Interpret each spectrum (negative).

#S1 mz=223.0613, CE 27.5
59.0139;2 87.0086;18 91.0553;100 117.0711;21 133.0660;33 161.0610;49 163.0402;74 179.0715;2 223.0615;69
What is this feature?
The ion is C11H11O5-. Estimated probability 1.00.
Annotated peaks: 87.0086 C3H3O3-; 91.0553 C7H7-; 117.0711 C9H9-; 133.0660 C9H9O- loss of C2H2O4; 161.0610 C10H9O2- loss of CH2O3; 163.0402 C9H7O3- loss of C2H4O2; 223.0615 C11H11O5- (precursor)

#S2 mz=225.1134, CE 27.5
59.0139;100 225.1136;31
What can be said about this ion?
C12H17O4-; most likely C12H18O4 as [M-H]-. No structure assigned. Estimated probability 0.99.
Annotated peaks: 59.0139 C2H3O2-; 225.1136 C12H17O4- (precursor)
Structure candidates for C12H18O4 [M-H]-, most likely first: 12-hydroxyjasmonic acid, O=C(O)CC1CCC(=O)C1CC=CCCO, p=0.42; 4'-hydroxyjasmonic acid, CC(O)C=CCC1C(=O)CCC1CC(=O)O, p=0.06; not listed, p=0.52

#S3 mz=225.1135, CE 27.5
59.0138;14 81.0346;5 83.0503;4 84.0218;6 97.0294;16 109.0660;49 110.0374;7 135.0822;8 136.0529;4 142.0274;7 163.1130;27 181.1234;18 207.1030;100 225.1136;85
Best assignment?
C12H17O4-; most likely C12H18O4 as [M-H]-. No structure assigned. Estimated probability 0.97.
Annotated peaks: 59.0138 C2H3O2-; 81.0346 C5H5O-; 97.0294 C5H5O2-; 109.0660 C7H9O-; 135.0822 C9H11O- loss of C3H6O3; 163.1130 C11H15O- loss of CH2O3; 181.1234 C11H17O2- loss of CO2; 207.1030 C12H15O3- loss of H2O; 225.1136 C12H17O4- (precursor)
Structure candidates for C12H18O4 [M-H]-, most likely first: 7-(2-hydroxy-5-oxocyclopenten-1-yl)heptanoic acid, O=C(O)CCCCCCC1=C(O)CCC1=O, p=0.16; 6-(2-formyl-5-oxocyclopentyl)hexanoic acid, O=CC1CCC(=O)C1CCCCCC(=O)O, p=0.07; 7-(4-hydroxy-5-oxocyclopenten-1-yl)heptanoic acid, O=C(O)CCCCCCC1=CCC(O)C1=O, p=0.03; not listed, p=0.74

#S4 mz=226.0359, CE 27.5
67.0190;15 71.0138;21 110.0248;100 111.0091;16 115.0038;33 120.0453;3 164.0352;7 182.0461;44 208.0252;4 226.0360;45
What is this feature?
The ion is C9H8NO6-. Likely class: Carboxylic acids and derivatives. Estimated probability 1.00.
Annotated peaks: 67.0190 C4H3O-; 71.0138 C3H3O2-; 110.0248 C5H4NO2-; 111.0091 C5H3O3-; 115.0038 C4H3O4-; 164.0352 C8H6NO3- loss of CH2O3; 182.0461 C8H8NO4- loss of CO2; 226.0360 C9H8NO6- (precursor)

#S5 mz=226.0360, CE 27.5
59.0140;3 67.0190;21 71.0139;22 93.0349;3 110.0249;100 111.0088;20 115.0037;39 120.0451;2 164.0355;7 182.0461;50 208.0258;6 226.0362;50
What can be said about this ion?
The ion is C9H8NO6-. Estimated probability 1.00.
Annotated peaks: 67.0190 C4H3O-; 71.0139 C3H3O2-; 110.0249 C5H4NO2-; 111.0088 C5H3O3-; 115.0037 C4H3O4-; 164.0355 C8H6NO3- loss of CH2O3; 182.0461 C8H8NO4- loss of CO2; 208.0258 C9H6NO5- loss of H2O; 226.0362 C9H8NO6- (precursor)

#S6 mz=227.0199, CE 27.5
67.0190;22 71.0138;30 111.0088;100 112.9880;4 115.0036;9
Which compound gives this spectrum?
C9H7O7-; most likely C9H8O7 as [M-H]-. No structure assigned. Estimated probability 0.96.
Annotated peaks: 67.0190 C4H3O-; 71.0138 C3H3O2-; 111.0088 C5H3O3-; 115.0036 C4H3O4-
Structure candidates for C9H8O7 [M-H]-, most likely first: O=C(O)CC(OC(=O)c1ccco1)C(=O)O (in silico), p=0.11; not listed, p=0.89

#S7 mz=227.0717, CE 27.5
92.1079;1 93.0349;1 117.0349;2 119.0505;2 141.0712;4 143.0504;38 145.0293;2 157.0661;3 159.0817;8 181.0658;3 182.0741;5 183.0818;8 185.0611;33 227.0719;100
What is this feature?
[M-H]-, C14H12O3, Oc1cc(O)cc(C=Cc2ccc(O)cc2)c1, Resveratrol [level 2].
Annotated peaks: 93.0349 C6H5O- (*c1ccc(O)cc1); 117.0349 C8H5O- (*C=Cc1ccc(O)cc1); 119.0505 C8H7O- (*C=Cc1ccc(O)cc1); 141.0712 C11H9- loss of C3H2O3; 143.0504 C10H7O- loss of C4H4O2; 145.0293 C9H5O2- loss of C5H6O; 157.0661 C11H9O- loss of C3H2O2; 181.0658 C13H9O- loss of CH2O2; 182.0741 C13H10O-•; 183.0818 C13H11O- loss of CO2; 185.0611 C12H9O2- loss of C2H2O; 227.0719 C14H11O3- (precursor)

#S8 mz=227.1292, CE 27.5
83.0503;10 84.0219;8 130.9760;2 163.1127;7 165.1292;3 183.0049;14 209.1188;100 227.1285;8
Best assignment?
The ion is C12H19O4-. Estimated probability 1.00.
Annotated peaks: 83.0503 C5H7O-; 163.1127 C11H15O- loss of CH2O2 + H2O; 209.1188 C12H17O3- loss of H2O; 227.1285 C12H19O4- (precursor)

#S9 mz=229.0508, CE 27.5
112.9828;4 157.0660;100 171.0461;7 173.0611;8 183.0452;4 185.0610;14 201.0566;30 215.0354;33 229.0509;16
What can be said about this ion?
C13H9O4-; most likely C13H10O4 as [M-H]-. No structure assigned. Estimated probability 0.90.
Annotated peaks: 157.0660 C11H9O- loss of C2O3; 171.0461 C11H7O2- loss of C2H2O2; 173.0611 C11H9O2- loss of C2O2; 183.0452 C12H7O2- loss of CH2O2; 185.0610 C12H9O2- loss of CO2; 201.0566 C12H9O3- loss of CO; 215.0354 C12H7O4- loss of CH2; 229.0509 C13H9O4- (precursor)

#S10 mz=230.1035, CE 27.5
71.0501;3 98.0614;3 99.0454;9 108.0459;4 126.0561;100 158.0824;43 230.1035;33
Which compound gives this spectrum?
C10H16NO5-; most likely C10H17NO5 as [M-H]-. No structure assigned. Estimated probability 0.95.
Annotated peaks: 99.0454 C5H7O2-; 126.0561 C6H8NO2-; 158.0824 C7H12NO3- loss of C3H4O2; 230.1035 C10H16NO5- (precursor)

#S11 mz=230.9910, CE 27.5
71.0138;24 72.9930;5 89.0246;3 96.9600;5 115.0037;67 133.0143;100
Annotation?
C4H8O9P-; most likely C4H9O9P as [M-H]-. No structure assigned. Estimated probability 0.86.
Annotated peaks: 71.0138 C3H3O2-; 72.9930 C2HO3-; 115.0037 C4H3O4-; 133.0143 C4H5O5- loss of H3PO4

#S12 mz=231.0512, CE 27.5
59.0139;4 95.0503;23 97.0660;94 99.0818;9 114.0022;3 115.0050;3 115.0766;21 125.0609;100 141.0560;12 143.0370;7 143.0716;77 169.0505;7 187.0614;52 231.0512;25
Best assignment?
C9H11O7-; most likely C9H12O7 as [M-H]-. No structure assigned. Estimated probability 0.99.
Annotated peaks: 95.0503 C6H7O-; 97.0660 C6H9O-; 99.0818 C6H11O-; 115.0766 C6H11O2-; 125.0609 C7H9O2-; 141.0560 C7H9O3- loss of C2H2O4; 143.0716 C7H11O3- loss of C2O4; 169.0505 C8H9O4- loss of CH2O3; 187.0614 C8H11O5- loss of CO2; 231.0512 C9H11O7- (precursor)
Structure candidates for C9H12O7 [M-H]-, most likely first: O=C(O)CCCCC(C(=O)O)C(=O)C(=O)O (in silico), p=0.12; 3-hydroxy-5-oxooxocane-2,3-dicarboxylic acid, O=C1CCCOC(C(=O)O)C(O)(C(=O)O)C1, p=0.08; not listed, p=0.80

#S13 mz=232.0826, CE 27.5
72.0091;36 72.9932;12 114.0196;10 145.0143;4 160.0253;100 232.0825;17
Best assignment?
C9H14NO6-; most likely C9H15NO6 as [M-H]-. No structure assigned. Estimated probability 0.79.
Annotated peaks: 72.0091 C2H2NO2-; 72.9932 C2HO3-; 114.0196 C4H4NO3-; 160.0253 C5H6NO5- loss of C4H8O; 232.0825 C9H14NO6- (precursor)
Structure candidates for C9H15NO6 [M-H]-, most likely first: Nalpha-(tert-butoxycarbonyl)-l-aspartic acid, CC(C)(C)OC(=O)NC(CC(=O)O)C(=O)O, p=0.25; 2-[butoxycarbonyl(carboxymethyl)amino]acetic acid, CCCCOC(=O)N(CC(=O)O)CC(=O)O, p=0.04; not listed, p=0.71

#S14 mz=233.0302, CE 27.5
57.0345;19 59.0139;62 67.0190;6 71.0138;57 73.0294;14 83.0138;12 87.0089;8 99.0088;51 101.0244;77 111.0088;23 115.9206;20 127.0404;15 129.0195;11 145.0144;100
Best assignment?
C8H9O8-; most likely C8H10O8 as [M-H]-. No structure assigned. Estimated probability 0.98.
Annotated peaks: 57.0345 C3H5O-; 59.0139 C2H3O2-; 67.0190 C4H3O-; 71.0138 C3H3O2-; 73.0294 C3H5O2-; 83.0138 C4H3O2-; 87.0089 C3H3O3-; 99.0088 C4H3O3-; 101.0244 C4H5O3-; 111.0088 C5H3O3-; 127.0404 C6H7O3-; 129.0195 C5H5O4-; 145.0144 C5H5O5- loss of C3H4O3

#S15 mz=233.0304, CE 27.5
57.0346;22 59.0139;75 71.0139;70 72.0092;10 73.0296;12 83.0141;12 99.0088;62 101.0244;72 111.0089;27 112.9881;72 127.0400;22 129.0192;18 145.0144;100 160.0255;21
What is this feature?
C8H9O8-; most likely C8H10O8 as [M-H]-. No structure assigned. Estimated probability 0.97.
Annotated peaks: 57.0346 C3H5O-; 59.0139 C2H3O2-; 71.0139 C3H3O2-; 73.0296 C3H5O2-; 83.0141 C4H3O2-; 99.0088 C4H3O3-; 101.0244 C4H5O3-; 111.0089 C5H3O3-; 112.9881 C4HO4-; 127.0400 C6H7O3-; 129.0192 C5H5O4-; 145.0144 C5H5O5- loss of C3H4O3

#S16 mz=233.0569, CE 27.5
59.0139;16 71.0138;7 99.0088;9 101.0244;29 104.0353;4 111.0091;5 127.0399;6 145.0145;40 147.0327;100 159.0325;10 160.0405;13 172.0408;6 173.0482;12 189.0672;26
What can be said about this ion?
C11H9N2O4-; most likely C11H10N2O4 as [M-H]-. No structure assigned. Estimated probability 0.93.
Annotated peaks: 59.0139 C2H3O2-; 71.0138 C3H3O2-; 99.0088 C4H3O3-; 101.0244 C4H5O3-; 111.0091 C5H3O3-; 147.0327 C8H5NO2-•; 159.0325 C9H5NO2-•; 160.0405 C9H6NO2- loss of C2H3NO2; 172.0408 C10H6NO2- loss of CH3NO2; 173.0482 C10H7NO2-•; 189.0672 C10H9N2O2- loss of CO2
Structure candidates for C11H10N2O4 [M-H]-, most likely first: 2-amino-3-(6,7-dioxo-1H-indol-3-yl)propanoic acid, NC(Cc1c[nH]c2c1C=CC(=O)C2=O)C(=O)O, p=0.10; 2-amino-3-(6-hydroxy-2-oxoindol-3-yl)propanoic acid, NC(CC1=c2ccc(O)cc2=NC1=O)C(=O)O, p=0.07; not listed, p=0.83

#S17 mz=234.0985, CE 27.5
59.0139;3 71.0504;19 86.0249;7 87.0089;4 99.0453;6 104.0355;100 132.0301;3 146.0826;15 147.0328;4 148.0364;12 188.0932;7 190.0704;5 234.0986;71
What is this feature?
The ion is C9H16NO6-. Estimated probability 1.00.
Annotated peaks: 71.0504 C4H7O-; 86.0249 C3H4NO2-; 99.0453 C5H7O2-; 104.0355 C3H6NO3-; 146.0826 C6H12NO3- loss of C3H4O3; 188.0932 C8H14NO4- loss of CH2O2; 234.0986 C9H16NO6- (precursor)

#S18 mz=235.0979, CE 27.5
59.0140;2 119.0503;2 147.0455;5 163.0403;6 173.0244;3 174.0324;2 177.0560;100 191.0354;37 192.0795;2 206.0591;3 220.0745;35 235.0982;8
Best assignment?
C13H15O4-; most likely C13H16O4 as [M-H]-. No structure assigned. Estimated probability 0.99.
Annotated peaks: 147.0455 C9H7O2- loss of C4H8O2; 163.0403 C9H7O3- loss of C4H8O; 177.0560 C10H9O3- loss of C3H6O; 191.0354 C10H7O4- loss of C3H8; 220.0745 C12H12O4-•; 235.0982 C13H15O4- (precursor)

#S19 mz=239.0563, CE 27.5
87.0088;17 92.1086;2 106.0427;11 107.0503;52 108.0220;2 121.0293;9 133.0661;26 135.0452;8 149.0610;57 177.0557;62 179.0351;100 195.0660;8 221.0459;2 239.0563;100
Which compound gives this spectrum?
Putatively Eucomic acid (C11H12O6, [M-H]-): O=C(O)CC(O)(Cc1ccc(O)cc1)C(=O)O. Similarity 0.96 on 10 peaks.
Annotated peaks: 87.0088 C3H3O3-; 107.0503 C7H7O- (*Cc1ccc(O)cc1); 121.0293 C7H5O2-; 133.0661 C9H9O-; 135.0452 C8H7O2-; 149.0610 C9H9O2- loss of C2H2O4; 177.0557 C10H9O3- loss of CH2O3; 179.0351 C9H7O4- (*C(O)(Cc1ccc(O)cc1)C(=O)O); 195.0660 C10H11O4- loss of CO2; 221.0459 C11H9O5- loss of H2O; 239.0563 C11H11O6- (precursor)

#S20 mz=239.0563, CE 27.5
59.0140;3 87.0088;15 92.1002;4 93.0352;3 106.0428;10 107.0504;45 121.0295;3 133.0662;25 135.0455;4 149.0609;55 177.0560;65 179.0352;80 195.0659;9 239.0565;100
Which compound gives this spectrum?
[M-H]-, C11H12O6, O=C(O)CC(O)(Cc1ccc(O)cc1)C(=O)O, Eucomic acid [level 2]. Compound class: Phenylpropanoic acids. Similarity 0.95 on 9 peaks.
Annotated peaks: 87.0088 C3H3O3-; 107.0504 C7H7O- (*Cc1ccc(O)cc1); 121.0295 C7H5O2-; 133.0662 C9H9O-; 135.0455 C8H7O2-; 149.0609 C9H9O2- loss of C2H2O4; 177.0560 C10H9O3- loss of CH2O3; 179.0352 C9H7O4- (*C(O)(Cc1ccc(O)cc1)C(=O)O); 195.0659 C10H11O4- loss of CO2; 239.0565 C11H11O6- (precursor)

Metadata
Source given for the study: Cercis glabra
MS platform: Q Exactive
Dataset: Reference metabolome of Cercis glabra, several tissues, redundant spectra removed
